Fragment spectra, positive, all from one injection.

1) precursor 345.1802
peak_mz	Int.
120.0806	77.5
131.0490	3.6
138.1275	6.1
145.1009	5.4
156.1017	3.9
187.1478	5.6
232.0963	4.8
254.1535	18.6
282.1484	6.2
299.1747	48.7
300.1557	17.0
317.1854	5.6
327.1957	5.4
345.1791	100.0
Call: C19H25N2O4+; most likely C19H24N2O4 as [M+H]+. No structure assigned. Class: Carboxylic acids and derivatives. RT = 4.4 min.
Fragment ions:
- 345.1791: C19H25N2O4+ precursor
- 317.1854: C18H25N2O3+ (loss of CO)
- 299.1747: C18H23N2O2+ (loss of CH2O2)
- 282.1484: C18H20NO2+ (loss of CH5NO2)
- 254.1535: C17H20NO+ (loss of C2H5NO3)
- 232.0963: C13H14NO3+
- 187.1478: C14H19+
- 156.1017: C8H14NO2+
- 145.1009: C11H13+
- 138.1275: C9H16N+
- 131.0490: C9H7O+
- 120.0806: C8H10N+

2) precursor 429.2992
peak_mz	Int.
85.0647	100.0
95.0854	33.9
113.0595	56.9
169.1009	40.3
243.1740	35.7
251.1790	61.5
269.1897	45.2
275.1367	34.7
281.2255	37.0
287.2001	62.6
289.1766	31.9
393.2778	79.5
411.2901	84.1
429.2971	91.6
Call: Composition C27H41O4+; not identified further. RT = 4.5 min.
Fragment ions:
- 429.2971: C27H41O4+ precursor
- 411.2901: C27H39O3+ (loss of H2O)
- 393.2778: C27H37O2+ (loss of 2 H2O)
- 287.2001: C19H27O2+
- 281.2255: C21H29+
- 269.1897: C19H25O+
- 251.1790: C19H23+
- 243.1740: C17H23O+
- 169.1009: C13H13+
- 113.0595: C6H9O2+
- 95.0854: C7H11+
- 85.0647: C5H9O+

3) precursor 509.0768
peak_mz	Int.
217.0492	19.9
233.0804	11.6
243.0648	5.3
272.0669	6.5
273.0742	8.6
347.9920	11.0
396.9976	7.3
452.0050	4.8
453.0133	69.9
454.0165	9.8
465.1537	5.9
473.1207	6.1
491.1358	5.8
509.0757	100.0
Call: Not annotated. RT = 4.5 min

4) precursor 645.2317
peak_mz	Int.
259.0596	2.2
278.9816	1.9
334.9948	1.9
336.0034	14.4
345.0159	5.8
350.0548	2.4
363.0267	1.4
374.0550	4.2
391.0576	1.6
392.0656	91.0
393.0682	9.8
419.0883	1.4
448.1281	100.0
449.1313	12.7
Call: No annotation. RT = 4.5 min

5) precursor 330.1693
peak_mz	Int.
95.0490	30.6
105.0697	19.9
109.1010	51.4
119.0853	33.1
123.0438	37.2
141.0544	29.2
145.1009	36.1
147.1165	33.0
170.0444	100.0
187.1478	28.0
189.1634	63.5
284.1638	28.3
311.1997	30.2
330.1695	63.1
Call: Composition C19H24NO4+; not identified further. RT = 4.5 min.
Fragment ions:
- 330.1695: C19H24NO4+ precursor
- 284.1638: C18H22NO2+ (loss of CH2O2)
- 189.1634: C14H21+
- 187.1478: C14H19+
- 170.0444: C7H8NO4+
- 147.1165: C11H15+
- 145.1009: C11H13+
- 141.0544: C7H9O3+
- 123.0438: C7H7O2+
- 119.0853: C9H11+
- 109.1010: C8H13+
- 105.0697: C8H9+
- 95.0490: C6H7O+

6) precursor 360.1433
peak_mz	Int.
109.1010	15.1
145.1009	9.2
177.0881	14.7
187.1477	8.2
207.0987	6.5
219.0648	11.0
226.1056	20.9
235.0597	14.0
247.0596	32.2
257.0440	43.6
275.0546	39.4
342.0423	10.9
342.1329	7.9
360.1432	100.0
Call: C19H22NO6+; most likely C19H21NO6 as [M+H]+. No structure assigned. RT = 4.5 min.
Fragment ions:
- 360.1432: C19H22NO6+ precursor
- 342.1329: C19H20NO5+ (loss of H2O)
- 275.0546: C14H11O6+ (loss of C5H11N)
- 257.0440: C14H9O5+
- 247.0596: C13H11O5+
- 235.0597: C12H11O5+
- 219.0648: C12H11O4+
- 187.1477: C14H19+
- 145.1009: C11H13+
- 109.1010: C8H13+

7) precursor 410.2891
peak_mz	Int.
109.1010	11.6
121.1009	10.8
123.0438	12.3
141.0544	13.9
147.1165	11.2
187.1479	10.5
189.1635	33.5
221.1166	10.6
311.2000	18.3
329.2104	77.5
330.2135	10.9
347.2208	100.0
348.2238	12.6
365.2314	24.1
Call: C23H40NO5+; most likely C23H36O5 as [M+NH4]+. No structure assigned. Class: Prenol lipids. RT = 4.5 min.
Fragment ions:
- 365.2314: C21H33O5+ (loss of C2H7N)
- 347.2208: C21H31O4+ (loss of C2H9NO)
- 329.2104: C21H29O3+ (loss of C2H11NO2)
- 311.2000: C21H27O2+ (loss of C2H13NO3)
- 221.1166: C13H17O3+
- 189.1635: C14H21+
- 187.1479: C14H19+
- 147.1165: C11H15+
- 141.0544: C7H9O3+
- 123.0438: C7H7O2+
- 121.1009: C9H13+
- 109.1010: C8H13+

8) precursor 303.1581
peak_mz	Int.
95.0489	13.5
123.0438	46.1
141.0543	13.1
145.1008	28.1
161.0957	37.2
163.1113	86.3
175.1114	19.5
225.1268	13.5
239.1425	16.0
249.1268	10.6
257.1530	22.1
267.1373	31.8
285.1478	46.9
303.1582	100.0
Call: Composition C18H23O4+; not identified further. RT = 4.5 min.
Fragment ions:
- 303.1582: C18H23O4+ precursor
- 285.1478: C18H21O3+ (loss of H2O)
- 267.1373: C18H19O2+ (loss of 2 H2O)
- 257.1530: C17H21O2+ (loss of CH2O2)
- 249.1268: C18H17O+ (loss of 3 H2O)
- 239.1425: C17H19O+ (loss of CH2O2 + H2O)
- 225.1268: C16H17O+ (loss of C2H6O3)
- 175.1114: C12H15O+
- 163.1113: C11H15O+
- 161.0957: C11H13O+
- 145.1008: C11H13+
- 141.0543: C7H9O3+
- 123.0438: C7H7O2+
- 95.0489: C6H7O+

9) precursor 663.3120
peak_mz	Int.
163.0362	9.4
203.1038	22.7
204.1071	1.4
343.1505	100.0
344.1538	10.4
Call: Composition C36H48NaO10+; not identified further. RT = 4.5 min.
Fragment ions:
- 343.1505: C18H24NaO5+
- 203.1038: C11H16NaO2+
- 163.0362: C7H8NaO3+

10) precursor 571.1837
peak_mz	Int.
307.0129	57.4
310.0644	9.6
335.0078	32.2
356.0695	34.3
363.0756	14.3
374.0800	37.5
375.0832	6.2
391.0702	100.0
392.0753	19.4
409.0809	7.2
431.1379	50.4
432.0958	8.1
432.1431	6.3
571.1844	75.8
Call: Formula only (level 4): C25H24F2N8O6, [M+H]+. RT = 4.5 min

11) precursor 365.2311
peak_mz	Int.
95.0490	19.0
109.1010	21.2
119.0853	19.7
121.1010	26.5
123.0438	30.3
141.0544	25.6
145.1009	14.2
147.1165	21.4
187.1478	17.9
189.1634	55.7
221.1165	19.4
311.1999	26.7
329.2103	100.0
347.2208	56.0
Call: Composition C21H33O5+; not identified further. RT = 4.5 min.
Fragment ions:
- 347.2208: C21H31O4+ (loss of H2O)
- 329.2103: C21H29O3+ (loss of 2 H2O)
- 311.1999: C21H27O2+ (loss of 3 H2O)
- 221.1165: C13H17O3+
- 189.1634: C14H21+
- 187.1478: C14H19+
- 147.1165: C11H15+
- 145.1009: C11H13+
- 141.0544: C7H9O3+
- 123.0438: C7H7O2+
- 121.1010: C9H13+
- 119.0853: C9H11+
- 109.1010: C8H13+
- 95.0490: C6H7O+

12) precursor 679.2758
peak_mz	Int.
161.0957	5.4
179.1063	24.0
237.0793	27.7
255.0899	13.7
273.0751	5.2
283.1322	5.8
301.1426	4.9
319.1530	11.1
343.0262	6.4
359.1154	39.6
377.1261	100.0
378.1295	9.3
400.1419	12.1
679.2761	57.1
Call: No annotation. RT = 4.5 min

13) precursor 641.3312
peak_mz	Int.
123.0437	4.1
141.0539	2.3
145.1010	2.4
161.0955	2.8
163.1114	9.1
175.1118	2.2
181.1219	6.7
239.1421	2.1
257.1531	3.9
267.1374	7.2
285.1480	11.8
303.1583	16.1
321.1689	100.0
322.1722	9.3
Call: Composition C36H49O10+; not identified further. RT = 4.5 min.
Fragment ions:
- 321.1689: C18H25O5+
- 303.1583: C18H23O4+
- 285.1480: C18H21O3+
- 267.1374: C18H19O2+
- 181.1219: C11H17O2+
- 163.1114: C11H15O+
- 123.0437: C7H7O2+

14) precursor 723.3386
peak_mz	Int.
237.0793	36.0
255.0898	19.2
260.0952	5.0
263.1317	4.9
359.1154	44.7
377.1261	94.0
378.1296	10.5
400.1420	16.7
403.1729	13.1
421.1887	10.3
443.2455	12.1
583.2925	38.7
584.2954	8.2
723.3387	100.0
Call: No annotation. RT = 4.5 min

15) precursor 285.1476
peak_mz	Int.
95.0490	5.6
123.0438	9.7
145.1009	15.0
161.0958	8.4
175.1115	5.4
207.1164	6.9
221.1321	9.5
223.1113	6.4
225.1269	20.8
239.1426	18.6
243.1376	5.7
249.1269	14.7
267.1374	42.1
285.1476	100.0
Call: Precursor ion composition C18H21O3+; no structure assigned. RT = 4.5 min.
Fragment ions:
- 285.1476: C18H21O3+ precursor
- 267.1374: C18H19O2+ (loss of H2O)
- 249.1269: C18H17O+ (loss of 2 H2O)
- 243.1376: C16H19O2+ (loss of C2H2O)
- 239.1426: C17H19O+ (loss of CH2O2)
- 225.1269: C16H17O+ (loss of C2H4O2)
- 223.1113: C16H15O+ (loss of C2H6O2)
- 221.1321: C17H17+ (loss of CH2O2 + H2O)
- 207.1164: C16H15+ (loss of C2H6O3)
- 175.1115: C12H15O+
- 161.0958: C11H13O+
- 145.1009: C11H13+
- 123.0438: C7H7O2+
- 95.0490: C6H7O+

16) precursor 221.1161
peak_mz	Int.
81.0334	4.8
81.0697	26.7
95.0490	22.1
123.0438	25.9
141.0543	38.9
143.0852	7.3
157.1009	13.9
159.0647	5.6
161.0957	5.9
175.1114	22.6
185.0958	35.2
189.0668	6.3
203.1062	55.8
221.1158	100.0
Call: Composition C13H17O3+; not identified further. Co-elutes with scan 11, which gives this ion as a fragment: possibly formed in the source. RT = 4.6 min.
Fragment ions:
- 221.1158: C13H17O3+ precursor
- 203.1062: C13H15O2+ (loss of H2O)
- 185.0958: C13H13O+ (loss of 2 H2O)
- 175.1114: C12H15O+ (loss of CH2O2)
- 161.0957: C11H13O+ (loss of C2H4O2)
- 157.1009: C12H13+ (loss of CH2O2 + H2O)
- 143.0852: C11H11+ (loss of C2H6O3)
- 141.0543: C7H9O3+ (loss of C6H8)
- 123.0438: C7H7O2+ (loss of C6H10O)
- 95.0490: C6H7O+
- 81.0697: C6H9+
- 81.0334: C5H5O+

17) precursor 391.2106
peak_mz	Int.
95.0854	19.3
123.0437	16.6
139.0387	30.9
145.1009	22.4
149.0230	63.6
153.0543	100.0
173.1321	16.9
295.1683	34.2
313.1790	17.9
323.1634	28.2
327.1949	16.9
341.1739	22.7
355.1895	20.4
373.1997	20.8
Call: Composition C22H31O6+; not identified further. Class: Prenol lipids. RT = 4.6 min.
Fragment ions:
- 373.1997: C22H29O5+ (loss of H2O)
- 355.1895: C22H27O4+ (loss of 2 H2O)
- 341.1739: C21H25O4+ (loss of CH6O2)
- 327.1949: C21H27O3+ (loss of CH2O2 + H2O)
- 323.1634: C21H23O3+ (loss of CH8O3)
- 313.1790: C20H25O3+ (loss of C2H6O3)
- 295.1683: C20H23O2+ (loss of C2H8O4)
- 173.1321: C13H17+
- 153.0543: C8H9O3+
- 149.0230: C8H5O3+
- 145.1009: C11H13+
- 139.0387: C7H7O3+
- 123.0437: C7H7O2+
- 95.0854: C7H11+

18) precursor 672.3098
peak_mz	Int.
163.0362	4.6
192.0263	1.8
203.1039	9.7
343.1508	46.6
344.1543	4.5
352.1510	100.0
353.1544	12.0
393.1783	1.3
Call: Unknown. RT = 4.6 min

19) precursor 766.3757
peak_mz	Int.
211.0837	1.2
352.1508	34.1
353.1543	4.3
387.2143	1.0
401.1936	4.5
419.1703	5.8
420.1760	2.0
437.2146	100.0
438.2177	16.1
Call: Unassigned. RT = 4.6 min

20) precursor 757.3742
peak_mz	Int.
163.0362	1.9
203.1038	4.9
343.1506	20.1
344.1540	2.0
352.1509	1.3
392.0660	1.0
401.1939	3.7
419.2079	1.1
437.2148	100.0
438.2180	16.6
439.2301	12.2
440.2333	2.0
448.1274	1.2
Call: Unknown. RT = 4.6 min

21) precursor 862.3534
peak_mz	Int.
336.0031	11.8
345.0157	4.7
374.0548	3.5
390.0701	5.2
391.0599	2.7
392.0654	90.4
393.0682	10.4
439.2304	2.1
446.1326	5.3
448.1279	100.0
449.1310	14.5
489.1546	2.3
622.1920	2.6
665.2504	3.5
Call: No annotation. RT = 4.6 min

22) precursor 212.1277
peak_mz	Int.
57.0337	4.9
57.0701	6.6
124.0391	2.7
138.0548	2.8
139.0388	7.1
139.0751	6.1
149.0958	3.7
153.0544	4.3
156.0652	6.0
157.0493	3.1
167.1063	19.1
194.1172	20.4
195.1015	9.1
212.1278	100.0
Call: C11H18NO3+; most likely C11H17NO3 as [M+H]+. No structure assigned. RT = 4.6 min.
Fragment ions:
- 212.1278: C11H18NO3+ precursor
- 195.1015: C11H15O3+ (loss of NH3)
- 194.1172: C11H16NO2+ (loss of H2O)
- 167.1063: C10H15O2+ (loss of CH3NO)
- 156.0652: C7H10NO3+ (loss of C4H8)
- 153.0544: C8H9O3+ (loss of C3H9N)
- 149.0958: C10H13O+ (loss of CH5NO2)
- 139.0751: C8H11O2+ (loss of C3H7NO)
- 139.0388: C7H7O3+ (loss of C4H11N)
- 138.0548: C7H8NO2+ (loss of C4H10O)
- 124.0391: C6H6NO2+ (loss of C5H12O)
- 57.0701: C4H9+
- 57.0337: C3H5O+

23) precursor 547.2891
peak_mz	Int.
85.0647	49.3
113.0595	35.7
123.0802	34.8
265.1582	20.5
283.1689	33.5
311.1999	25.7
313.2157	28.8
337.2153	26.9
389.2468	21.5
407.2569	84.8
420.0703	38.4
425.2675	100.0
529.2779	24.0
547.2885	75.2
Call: Ion C30H43O9+; neutral C30H42O9, RDBE 10; structure open. RT = 4.6 min.
Fragment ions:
- 547.2885: C30H43O9+ precursor
- 529.2779: C30H41O8+ (loss of H2O)
- 425.2675: C27H37O4+
- 407.2569: C27H35O3+
- 389.2468: C27H33O2+
- 337.2153: C23H29O2+
- 313.2157: C21H29O2+
- 311.1999: C21H27O2+
- 283.1689: C19H23O2+
- 265.1582: C19H21O+
- 123.0802: C8H11O+
- 113.0595: C6H9O2+
- 85.0647: C5H9O+

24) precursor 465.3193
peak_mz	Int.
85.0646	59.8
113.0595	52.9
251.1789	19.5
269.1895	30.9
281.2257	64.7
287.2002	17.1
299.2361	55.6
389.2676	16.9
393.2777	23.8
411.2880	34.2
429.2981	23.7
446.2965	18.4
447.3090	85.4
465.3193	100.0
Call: Composition C27H45O6+; not identified further. RT = 4.6 min.
Fragment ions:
- 465.3193: C27H45O6+ precursor
- 447.3090: C27H43O5+ (loss of H2O)
- 429.2981: C27H41O4+ (loss of 2 H2O)
- 411.2880: C27H39O3+ (loss of 3 H2O)
- 393.2777: C27H37O2+ (loss of H8O4)
- 389.2676: C24H37O4+ (loss of C3H8O2)
- 299.2361: C21H31O+
- 287.2002: C19H27O2+
- 251.1789: C19H23+
- 113.0595: C6H9O2+
- 85.0646: C5H9O+

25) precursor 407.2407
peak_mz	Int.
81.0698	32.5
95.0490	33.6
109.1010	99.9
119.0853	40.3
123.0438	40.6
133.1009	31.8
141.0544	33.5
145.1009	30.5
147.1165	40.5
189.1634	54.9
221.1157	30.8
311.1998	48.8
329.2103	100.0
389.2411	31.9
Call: C23H35O6+; most likely C23H34O6 as [M+H]+. No structure assigned. Class: Prenol lipids. RT = 4.6 min.
Fragment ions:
- 329.2103: C21H29O3+ (loss of C2H6O3)
- 311.1998: C21H27O2+ (loss of C2H8O4)
- 189.1634: C14H21+
- 147.1165: C11H15+
- 145.1009: C11H13+
- 141.0544: C7H9O3+
- 133.1009: C10H13+
- 123.0438: C7H7O2+
- 119.0853: C9H11+
- 109.1010: C8H13+
- 95.0490: C6H7O+
- 81.0698: C6H9+

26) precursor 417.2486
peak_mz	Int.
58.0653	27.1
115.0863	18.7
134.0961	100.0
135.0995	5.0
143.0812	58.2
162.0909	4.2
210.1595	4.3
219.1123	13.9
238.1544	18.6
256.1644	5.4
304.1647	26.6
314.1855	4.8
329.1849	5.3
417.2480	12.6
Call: C22H33N4O4+; most likely C22H32N4O4 as [M+H]+. No structure assigned. RT = 4.6 min.
Fragment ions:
- 417.2480: C22H33N4O4+ precursor
- 329.1849: C19H25N2O3+ (loss of C3H8N2O)
- 314.1855: C18H24N3O2+
- 304.1647: C16H22N3O3+
- 256.1644: C12H22N3O3+
- 238.1544: C12H20N3O2+
- 219.1123: C12H15N2O2+
- 210.1595: C11H20N3O+
- 162.0909: C10H12NO+
- 143.0812: C6H11N2O2+
- 134.0961: C9H12N+
- 115.0863: C5H11N2O+
- 58.0653: C3H8N+
Possible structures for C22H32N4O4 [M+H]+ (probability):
- 0.14 CC(C)CC1N=C(O)C(C)N(C)C(=O)CN=C(O)C(Cc2ccccc2)N(C)C1=O
- 0.03 CC(C)CC1NC(=O)C(Cc2ccccc2)N(C)C(=O)CNC(=O)C(C)N(C)C1=O (in silico)
- 0.83 not listed

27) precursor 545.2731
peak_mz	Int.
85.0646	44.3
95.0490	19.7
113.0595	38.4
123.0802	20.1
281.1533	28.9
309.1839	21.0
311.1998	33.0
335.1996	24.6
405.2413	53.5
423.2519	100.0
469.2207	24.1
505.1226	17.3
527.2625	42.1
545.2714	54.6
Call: Composition C30H41O9+; not identified further. RT = 4.6 min.
Fragment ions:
- 545.2714: C30H41O9+ precursor
- 527.2625: C30H39O8+ (loss of H2O)
- 469.2207: C27H33O7+ (loss of C3H8O2)
- 423.2519: C27H35O4+
- 405.2413: C27H33O3+
- 335.1996: C23H27O2+
- 311.1998: C21H27O2+
- 309.1839: C21H25O2+
- 281.1533: C19H21O2+
- 123.0802: C8H11O+
- 113.0595: C6H9O2+
- 95.0490: C6H7O+
- 85.0646: C5H9O+

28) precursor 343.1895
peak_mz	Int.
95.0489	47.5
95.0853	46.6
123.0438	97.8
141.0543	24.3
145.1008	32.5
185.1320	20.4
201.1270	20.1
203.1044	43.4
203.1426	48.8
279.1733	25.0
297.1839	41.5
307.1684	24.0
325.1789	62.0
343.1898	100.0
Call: Composition C21H27O4+; not identified further. Class: Prenol lipids. RT = 4.7 min.
Fragment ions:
- 343.1898: C21H27O4+ precursor
- 325.1789: C21H25O3+ (loss of H2O)
- 307.1684: C21H23O2+ (loss of 2 H2O)
- 297.1839: C20H25O2+ (loss of CH2O2)
- 279.1733: C20H23O+ (loss of CH2O2 + H2O)
- 203.1426: C14H19O+
- 201.1270: C14H17O+
- 185.1320: C14H17+
- 145.1008: C11H13+
- 141.0543: C7H9O3+
- 123.0438: C7H7O2+
- 95.0853: C7H11+
- 95.0489: C6H7O+

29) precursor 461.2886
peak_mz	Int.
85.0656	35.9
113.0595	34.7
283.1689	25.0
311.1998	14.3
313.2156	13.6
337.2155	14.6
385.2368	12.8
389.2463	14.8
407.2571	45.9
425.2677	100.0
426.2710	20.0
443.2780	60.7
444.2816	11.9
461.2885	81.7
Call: Composition C27H41O6+; not identified further. RT = 4.7 min.
Fragment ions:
- 461.2885: C27H41O6+ precursor
- 443.2780: C27H39O5+ (loss of H2O)
- 425.2677: C27H37O4+ (loss of 2 H2O)
- 407.2571: C27H35O3+ (loss of 3 H2O)
- 389.2463: C27H33O2+ (loss of H8O4)
- 385.2368: C24H33O4+ (loss of C3H8O2)
- 313.2156: C21H29O2+
- 311.1998: C21H27O2+
- 283.1689: C19H23O2+
- 113.0595: C6H9O2+
- 85.0656: C5H9O+

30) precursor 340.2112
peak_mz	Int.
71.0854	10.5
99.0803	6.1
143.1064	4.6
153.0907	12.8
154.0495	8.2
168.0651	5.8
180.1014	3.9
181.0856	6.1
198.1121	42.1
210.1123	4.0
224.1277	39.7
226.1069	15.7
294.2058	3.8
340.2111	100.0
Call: C18H30NO5+; most likely C18H29NO5 as [M+H]+. No structure assigned. RT = 4.7 min.
Fragment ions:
- 340.2111: C18H30NO5+ precursor
- 294.2058: C17H28NO3+ (loss of CH2O2)
- 226.1069: C11H16NO4+
- 224.1277: C12H18NO3+
- 210.1123: C11H16NO3+
- 198.1121: C10H16NO3+
- 181.0856: C10H13O3+
- 180.1014: C10H14NO2+
- 168.0651: C8H10NO3+
- 154.0495: C7H8NO3+
- 153.0907: C9H13O2+
- 143.1064: C8H15O2+
- 99.0803: C6H11O+
- 71.0854: C5H11+

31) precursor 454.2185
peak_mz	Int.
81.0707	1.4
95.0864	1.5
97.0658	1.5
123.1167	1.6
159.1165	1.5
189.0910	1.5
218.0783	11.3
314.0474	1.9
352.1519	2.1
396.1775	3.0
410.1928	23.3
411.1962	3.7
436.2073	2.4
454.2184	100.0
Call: C24H33NNaO6+; most likely C24H33NO6 as [M+Na]+. No structure assigned. RT = 4.7 min.
Fragment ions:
- 454.2184: C24H33NNaO6+ precursor
- 436.2073: C24H31NNaO5+ (loss of H2O)
- 410.1928: C22H29NNaO5+ (loss of C2H4O)
- 396.1775: C21H27NNaO5+ (loss of C3H6O)
- 352.1519: C19H23NNaO4+
- 218.0783: C10H13NNaO3+
- 189.0910: C12H13O2+
- 159.1165: C12H15+
- 123.1167: C9H15+
- 81.0707: C6H9+

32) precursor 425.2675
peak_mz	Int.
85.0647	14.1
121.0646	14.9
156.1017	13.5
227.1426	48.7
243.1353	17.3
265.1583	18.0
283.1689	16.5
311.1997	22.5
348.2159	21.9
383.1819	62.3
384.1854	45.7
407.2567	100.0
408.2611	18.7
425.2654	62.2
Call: Composition C27H37O4+; not identified further. RT = 4.7 min.
Fragment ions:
- 425.2654: C27H37O4+ precursor
- 407.2567: C27H35O3+ (loss of H2O)
- 311.1997: C21H27O2+
- 283.1689: C19H23O2+
- 265.1583: C19H21O+
- 227.1426: C16H19O+
- 121.0646: C8H9O+
- 85.0647: C5H9O+

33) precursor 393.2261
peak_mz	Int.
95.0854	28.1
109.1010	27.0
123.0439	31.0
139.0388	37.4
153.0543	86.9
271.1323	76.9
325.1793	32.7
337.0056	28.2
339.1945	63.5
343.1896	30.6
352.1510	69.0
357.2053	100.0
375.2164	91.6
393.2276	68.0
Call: Composition C22H33O6+; not identified further. Class: Prenol lipids. RT = 4.7 min.
Fragment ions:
- 393.2276: C22H33O6+ precursor
- 375.2164: C22H31O5+ (loss of H2O)
- 357.2053: C22H29O4+ (loss of 2 H2O)
- 343.1896: C21H27O4+ (loss of CH6O2)
- 339.1945: C22H27O3+ (loss of 3 H2O)
- 325.1793: C21H25O3+ (loss of CH8O3)
- 153.0543: C8H9O3+
- 139.0388: C7H7O3+
- 123.0439: C7H7O2+
- 109.1010: C8H13+
- 95.0854: C7H11+

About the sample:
Source: Alternaria
MS platform: Q Exactive
Study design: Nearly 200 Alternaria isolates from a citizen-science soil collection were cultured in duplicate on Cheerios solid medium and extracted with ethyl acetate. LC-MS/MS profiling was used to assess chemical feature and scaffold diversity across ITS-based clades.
Run details: extract: ethyl acetate; time: 3 weeks; method: C18 reverse phase, positive ESI, Q Exactive; material: fungal culture extract
Dataset: Chemical and Genetic Fungal Diversity
Accession: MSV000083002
